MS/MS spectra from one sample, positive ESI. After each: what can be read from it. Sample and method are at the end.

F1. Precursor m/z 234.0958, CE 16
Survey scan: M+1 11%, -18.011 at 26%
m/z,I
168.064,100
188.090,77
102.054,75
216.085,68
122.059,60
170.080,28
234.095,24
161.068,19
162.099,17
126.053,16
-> Composition C9H16NO6+; not identified further. Confidence 0.99. RT = 7.5 min.
Annotated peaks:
- 234.095: C9H16NO6+ (precursor)
- 216.085: C9H14NO5+ (loss of H2O)
- 188.090: C8H14NO4+ (loss of CH2O2)
- 170.080: C8H12NO3+ (loss of CH2O2 + H2O)
- 168.064: C8H10NO3+ (loss of CH6O3)
- 126.053: C6H8NO2+
- 122.059: C7H8NO+
- 102.054: C4H8NO2+

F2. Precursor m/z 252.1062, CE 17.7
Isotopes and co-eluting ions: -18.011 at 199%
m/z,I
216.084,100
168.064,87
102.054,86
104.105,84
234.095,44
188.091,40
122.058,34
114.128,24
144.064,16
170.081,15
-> C9H18NO7+; most likely C9H17NO7 as [M+H]+. No structure assigned. Confidence 0.96. RT = 7.6 min.
Annotated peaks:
- 234.095: C9H16NO6+ (loss of H2O)
- 216.084: C9H14NO5+ (loss of 2 H2O)
- 188.091: C8H14NO4+ (loss of CH2O2 + H2O)
- 168.064: C8H10NO3+ (loss of CH8O4)
- 144.064: C6H10NO3+
- 122.058: C7H8NO+
- 104.105: C5H14NO+
- 102.054: C4H8NO2+

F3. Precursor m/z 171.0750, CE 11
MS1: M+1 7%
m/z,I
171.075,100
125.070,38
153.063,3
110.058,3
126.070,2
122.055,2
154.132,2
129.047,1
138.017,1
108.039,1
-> Composition C7H11N2O3+; not identified further. Confidence 0.93. RT = 7.7 min.
Annotated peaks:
- 171.075: C7H11N2O3+ (precursor)
- 153.063: C7H9N2O2+ (loss of H2O)
- 125.070: C6H9N2O+ (loss of CH2O2)
- 110.058: C6H8NO+ (loss of CH3NO2)

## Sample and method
Sample origin: Homo sapiens
MS platform: Agilent 6550 QTOF
Sample: material: follicular fluid; clinical group: unexplained infertility; method: HILIC positive mode; fertility status: UI; sample source: Follicular fluid
Data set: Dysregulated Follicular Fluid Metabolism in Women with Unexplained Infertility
